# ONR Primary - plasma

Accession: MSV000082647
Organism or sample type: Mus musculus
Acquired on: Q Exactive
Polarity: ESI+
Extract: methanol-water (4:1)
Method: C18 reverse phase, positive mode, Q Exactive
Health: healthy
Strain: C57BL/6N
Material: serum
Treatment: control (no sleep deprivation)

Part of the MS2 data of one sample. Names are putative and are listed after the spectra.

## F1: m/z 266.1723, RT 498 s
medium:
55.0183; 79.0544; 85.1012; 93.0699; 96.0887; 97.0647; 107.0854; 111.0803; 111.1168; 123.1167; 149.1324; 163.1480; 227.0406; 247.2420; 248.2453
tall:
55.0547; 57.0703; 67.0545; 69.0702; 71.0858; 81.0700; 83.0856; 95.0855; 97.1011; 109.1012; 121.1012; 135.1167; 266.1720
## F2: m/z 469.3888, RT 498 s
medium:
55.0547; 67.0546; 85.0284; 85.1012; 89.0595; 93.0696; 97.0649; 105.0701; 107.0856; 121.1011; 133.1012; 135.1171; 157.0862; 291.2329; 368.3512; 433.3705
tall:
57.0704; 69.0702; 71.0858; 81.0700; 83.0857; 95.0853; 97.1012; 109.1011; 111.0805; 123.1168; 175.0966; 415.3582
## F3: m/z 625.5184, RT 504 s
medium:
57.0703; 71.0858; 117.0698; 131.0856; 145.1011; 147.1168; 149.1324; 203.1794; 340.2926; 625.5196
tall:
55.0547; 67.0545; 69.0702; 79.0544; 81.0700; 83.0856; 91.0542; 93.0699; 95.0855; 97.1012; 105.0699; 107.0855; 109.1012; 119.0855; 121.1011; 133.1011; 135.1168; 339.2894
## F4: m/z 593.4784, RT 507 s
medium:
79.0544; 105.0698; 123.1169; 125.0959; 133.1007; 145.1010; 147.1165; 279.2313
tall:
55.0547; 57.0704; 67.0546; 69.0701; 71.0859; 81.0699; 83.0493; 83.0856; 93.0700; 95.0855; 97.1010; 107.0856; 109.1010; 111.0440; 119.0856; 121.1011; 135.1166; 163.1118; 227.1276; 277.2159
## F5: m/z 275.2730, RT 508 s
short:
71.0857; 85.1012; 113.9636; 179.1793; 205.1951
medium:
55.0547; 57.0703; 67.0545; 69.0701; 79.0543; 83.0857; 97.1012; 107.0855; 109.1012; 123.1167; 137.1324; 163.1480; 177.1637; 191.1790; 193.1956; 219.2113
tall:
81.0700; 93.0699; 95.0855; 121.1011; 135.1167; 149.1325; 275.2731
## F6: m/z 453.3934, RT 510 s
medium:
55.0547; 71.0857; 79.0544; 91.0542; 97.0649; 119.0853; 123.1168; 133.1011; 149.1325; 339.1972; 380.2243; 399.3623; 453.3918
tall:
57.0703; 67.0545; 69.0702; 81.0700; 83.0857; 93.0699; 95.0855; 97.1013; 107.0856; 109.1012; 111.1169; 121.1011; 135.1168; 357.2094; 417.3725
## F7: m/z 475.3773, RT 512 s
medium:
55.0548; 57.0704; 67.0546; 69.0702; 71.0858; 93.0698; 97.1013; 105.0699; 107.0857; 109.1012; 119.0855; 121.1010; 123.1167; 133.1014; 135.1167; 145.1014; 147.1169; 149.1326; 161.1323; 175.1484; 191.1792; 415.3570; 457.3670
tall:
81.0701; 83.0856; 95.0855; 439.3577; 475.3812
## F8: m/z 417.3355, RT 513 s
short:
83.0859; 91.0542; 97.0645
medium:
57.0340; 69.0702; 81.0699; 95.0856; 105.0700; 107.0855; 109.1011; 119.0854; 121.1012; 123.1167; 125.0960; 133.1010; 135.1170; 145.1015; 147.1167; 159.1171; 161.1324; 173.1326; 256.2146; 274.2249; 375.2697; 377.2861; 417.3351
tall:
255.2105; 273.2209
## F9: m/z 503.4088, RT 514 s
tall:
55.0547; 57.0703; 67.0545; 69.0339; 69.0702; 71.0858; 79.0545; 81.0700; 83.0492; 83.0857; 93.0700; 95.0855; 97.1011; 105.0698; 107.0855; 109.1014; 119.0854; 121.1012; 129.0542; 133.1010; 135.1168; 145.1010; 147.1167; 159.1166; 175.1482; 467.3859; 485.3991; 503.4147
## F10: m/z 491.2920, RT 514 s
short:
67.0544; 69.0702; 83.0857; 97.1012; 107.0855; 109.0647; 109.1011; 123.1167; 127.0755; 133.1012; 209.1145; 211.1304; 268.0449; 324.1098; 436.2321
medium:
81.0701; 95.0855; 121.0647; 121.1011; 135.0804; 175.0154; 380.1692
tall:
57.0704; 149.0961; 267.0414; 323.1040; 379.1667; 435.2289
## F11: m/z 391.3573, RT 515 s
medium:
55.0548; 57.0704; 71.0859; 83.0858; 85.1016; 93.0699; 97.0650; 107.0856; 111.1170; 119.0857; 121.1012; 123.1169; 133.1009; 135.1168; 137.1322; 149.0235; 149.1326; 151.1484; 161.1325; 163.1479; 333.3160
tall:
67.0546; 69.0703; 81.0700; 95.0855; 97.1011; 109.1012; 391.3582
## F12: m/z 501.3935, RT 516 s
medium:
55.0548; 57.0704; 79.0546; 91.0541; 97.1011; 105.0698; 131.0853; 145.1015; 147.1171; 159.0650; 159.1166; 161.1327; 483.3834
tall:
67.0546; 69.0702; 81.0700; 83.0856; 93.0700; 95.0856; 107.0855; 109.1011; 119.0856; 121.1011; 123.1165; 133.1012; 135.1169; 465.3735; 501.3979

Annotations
F1 (266.1723): Ion formula C13H25NNaO3+; adduct and structure open. Another ion of the same compound would help confirm this.
Annotated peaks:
55.0183 C3H3O+
55.0547 C4H7+
57.0703 C4H9+
67.0545 C5H7+
69.0702 C5H9+
71.0858 C5H11+
79.0544 C6H7+
81.0700 C6H9+
83.0856 C6H11+
85.1012 C6H13+
93.0699 C7H9+
95.0855 C7H11+
97.0647 C6H9O+
97.1011 C7H13+
107.0854 C8H11+
109.1012 C8H13+
111.0803 C7H11O+
111.1168 C8H15+
121.1012 C9H13+
123.1167 C9H15+
135.1167 C10H15+
149.1324 C11H17+
163.1480 C12H19+
266.1720 C13H25NNaO3+ precursor
F2 (469.3888): Formula C28H52O5 ([M+H]+), rings plus double bonds: 3. No structure assigned.
Annotated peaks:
55.0547 C4H7+
57.0704 C4H9+
67.0546 C5H7+
69.0702 C5H9+
71.0858 C5H11+
81.0700 C6H9+
83.0857 C6H11+
85.0284 C4H5O2+
85.1012 C6H13+
93.0696 C7H9+
95.0853 C7H11+
97.0649 C6H9O+
97.1012 C7H13+
105.0701 C8H9+
107.0856 C8H11+
109.1011 C8H13+
111.0805 C7H11O+
121.1011 C9H13+
123.1168 C9H15+
133.1012 C10H13+
135.1171 C10H15+
157.0862 C8H13O3+
175.0966 C8H15O4+
415.3582 C28H47O2+ (loss of 3 H2O)
F3 (625.5184): C41H69O4+; most likely C41H70O5 as [M+H-H2O]+. No structure assigned.
Annotated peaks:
55.0547 C4H7+
57.0703 C4H9+
67.0545 C5H7+
69.0702 C5H9+
71.0858 C5H11+
79.0544 C6H7+
81.0700 C6H9+
83.0856 C6H11+
91.0542 C7H7+
93.0699 C7H9+
95.0855 C7H11+
97.1012 C7H13+
105.0699 C8H9+
107.0855 C8H11+
109.1012 C8H13+
117.0698 C9H9+
119.0855 C9H11+
121.1011 C9H13+
131.0856 C10H11+
133.1011 C10H13+
135.1168 C10H15+
145.1011 C11H13+
147.1168 C11H15+
149.1324 C11H17+
203.1794 C15H23+
339.2894 C21H39O3+
625.5196 C41H69O4+ precursor
F4 (593.4784): Ion formula C36H65O6+; adduct and structure open.
Annotated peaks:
55.0547 C4H7+
57.0704 C4H9+
67.0546 C5H7+
69.0701 C5H9+
71.0859 C5H11+
79.0544 C6H7+
81.0699 C6H9+
83.0493 C5H7O+
83.0856 C6H11+
93.0700 C7H9+
95.0855 C7H11+
97.1010 C7H13+
105.0698 C8H9+
107.0856 C8H11+
109.1010 C8H13+
111.0440 C6H7O2+
119.0856 C9H11+
121.1011 C9H13+
123.1169 C9H15+
125.0959 C8H13O+
133.1007 C10H13+
135.1166 C10H15+
145.1010 C11H13+
147.1165 C11H15+
163.1118 C11H15O+
227.1276 C12H19O4+
277.2159 C18H29O2+
279.2313 C18H31O2+
F5 (275.2730): Ion formula C20H35+; adduct and structure open.
Annotated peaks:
55.0547 C4H7+
57.0703 C4H9+
67.0545 C5H7+
69.0701 C5H9+
71.0857 C5H11+
79.0543 C6H7+
81.0700 C6H9+
83.0857 C6H11+
85.1012 C6H13+
93.0699 C7H9+
95.0855 C7H11+
97.1012 C7H13+
107.0855 C8H11+
109.1012 C8H13+
121.1011 C9H13+
123.1167 C9H15+
135.1167 C10H15+
137.1324 C10H17+
149.1325 C11H17+
163.1480 C12H19+
177.1637 C13H21+ (loss of C7H14)
179.1793 C13H23+ (loss of C7H12)
191.1790 C14H23+ (loss of C6H12)
193.1956 C14H25+ (loss of C6H10)
205.1951 C15H25+ (loss of C5H10)
219.2113 C16H27+ (loss of C4H8)
275.2731 C20H35+ precursor
F6 (453.3934): Tentative composition C28H53O4+.
Annotated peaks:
55.0547 C4H7+
57.0703 C4H9+
67.0545 C5H7+
69.0702 C5H9+
71.0857 C5H11+
79.0544 C6H7+
81.0700 C6H9+
83.0857 C6H11+
91.0542 C7H7+
93.0699 C7H9+
95.0855 C7H11+
97.0649 C6H9O+
97.1013 C7H13+
107.0856 C8H11+
109.1012 C8H13+
111.1169 C8H15+
119.0853 C9H11+
121.1011 C9H13+
123.1168 C9H15+
133.1011 C10H13+
135.1168 C10H15+
149.1325 C11H17+
399.3623 C28H47O+ (loss of 3 H2O)
417.3725 C28H49O2+ (loss of 2 H2O)
453.3918 C28H53O4+ precursor
F7 (475.3773): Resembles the [M+H]+ spectrum of Dipterocarpol (CC(C)=CCCC(C)(O)C1CCC2(C)C1CCC1C3(C)CCC(=O)C(C)(C)C3CCC12C, m/z 443.3884); the precursor differs by +O2. Ion C30H51O4+, neutral C30H50O4. Most simply two more oxygens, position undetermined. The formula is firmer than the structure.
Annotated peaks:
55.0548 C4H7+
57.0704 C4H9+
67.0546 C5H7+
69.0702 C5H9+
81.0701 C6H9+
83.0856 C6H11+
93.0698 C7H9+
95.0855 C7H11+
105.0699 C8H9+
107.0857 C8H11+
109.1012 C8H13+
119.0855 C9H11+
121.1010 C9H13+
123.1167 C9H15+
133.1014 C10H13+
135.1167 C10H15+
145.1014 C11H13+
147.1169 C11H15+
149.1326 C11H17+
161.1323 C12H17+
175.1484 C13H19+
191.1792 C14H23+
439.3577 C30H47O2+ (loss of 2 H2O)
457.3670 C30H49O3+ (loss of H2O)
475.3812 C30H51O4+ precursor
F8 (417.3355): C27H44O3, seen as [M+H]+. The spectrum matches Tigogenin, O1CC(C)CCC12OC1CC3C4CCC5CC(O)CCC5(C)C4CCC3(C)C1C2C (MSI level 2).
Annotated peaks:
69.0702 C5H9+
81.0699 C6H9+
83.0859 C6H11+
91.0542 C7H7+
95.0856 C7H11+
105.0700 C8H9+
107.0855 C8H11+
109.1011 C8H13+
119.0854 C9H11+
121.1012 C9H13+
123.1167 C9H15+
125.0960 C8H13O+
133.1010 C10H13+
135.1170 C10H15+
145.1015 C11H13+
147.1167 C11H15+
159.1171 C12H15+
161.1324 C12H17+
173.1326 C13H17+
255.2105 C19H27+
273.2209 C19H29O+
417.3351 C27H45O3+ precursor
F9 (503.4088): Level 3: related to the [M+H]+ ion of Protopanaxatriol, CC(C)=CCCC(C)(O)C1CCC2(C)C1C(O)CC1C3(C)CCC(O)C(C)(C)C3C(O)CC12C, with +C2H2 (+26.0157 Da). Formula C32H54O4, [M+H]+. The formula is firmer than the structure.
Annotated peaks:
55.0547 C4H7+
57.0703 C4H9+
67.0545 C5H7+
69.0702 C5H9+
79.0545 C6H7+
81.0700 C6H9+
83.0857 C6H11+
93.0700 C7H9+
95.0855 C7H11+
105.0698 C8H9+
107.0855 C8H11+
109.1014 C8H13+
119.0854 C9H11+
121.1012 C9H13+
133.1010 C10H13+
135.1168 C10H15+
145.1010 C11H13+
147.1167 C11H15+
159.1166 C12H15+
175.1482 C13H19+
503.4147 C32H55O4+ precursor
F10 (491.2920): C28H44O5P+; most likely C28H43O5P as [M+H]+. No structure assigned.
Annotated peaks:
57.0704 C4H9+
67.0544 C5H7+
81.0701 C6H9+
83.0857 C6H11+
95.0855 C7H11+
97.1012 C7H13+
109.0647 C7H9O+
109.1011 C8H13+
121.0647 C8H9O+
121.1011 C9H13+
127.0755 C7H11O2+
135.0804 C9H11O+
149.0961 C10H13O+
175.0154 C6H8O4P+
267.0414 C12H12O5P+
323.1040 C16H20O5P+
379.1667 C20H28O5P+
435.2289 C24H36O5P+ (loss of C4H8)
F11 (391.3573): Ion formula C26H47O2+; adduct and structure open. Likely class: Fatty Acyls.
Annotated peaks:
55.0548 C4H7+
57.0704 C4H9+
67.0546 C5H7+
69.0703 C5H9+
71.0859 C5H11+
81.0700 C6H9+
83.0858 C6H11+
85.1016 C6H13+
93.0699 C7H9+
95.0855 C7H11+
97.0650 C6H9O+
97.1011 C7H13+
107.0856 C8H11+
109.1012 C8H13+
111.1170 C8H15+
119.0857 C9H11+
121.1012 C9H13+
123.1169 C9H15+
133.1009 C10H13+
135.1168 C10H15+
137.1322 C10H17+
149.1326 C11H17+
151.1484 C11H19+
161.1325 C12H17+
163.1479 C12H19+
333.3160 C23H41O+ (loss of C3H6O)
391.3582 C26H47O2+ precursor
F12 (501.3935): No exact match. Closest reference: Panaxatriol, CC1(C)CCCC(C)(C2CCC3(C)C2C(O)CC2C4(C)CCC(O)C(C)(C)C4C(O)CC23C)O1 ([M+H-H2O]+ 459.3833), shifted by +42.0106 (+C2H2O). Ion formula C32H53O4+. Most simply an acetyl group added, position undetermined. Treat the relationship as a lead only.
Annotated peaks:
57.0704 C4H9+
67.0546 C5H7+
69.0702 C5H9+
79.0546 C6H7+
81.0700 C6H9+
83.0856 C6H11+
91.0541 C7H7+
93.0700 C7H9+
95.0856 C7H11+
105.0698 C8H9+
107.0855 C8H11+
109.1011 C8H13+
119.0856 C9H11+
121.1011 C9H13+
123.1165 C9H15+
131.0853 C10H11+
133.1012 C10H13+
135.1169 C10H15+
145.1015 C11H13+
147.1171 C11H15+
159.1166 C12H15+
161.1327 C12H17+
465.3735 C32H49O2+ (loss of 2 H2O)
483.3834 C32H51O3+ (loss of H2O)
501.3979 C32H53O4+ precursor
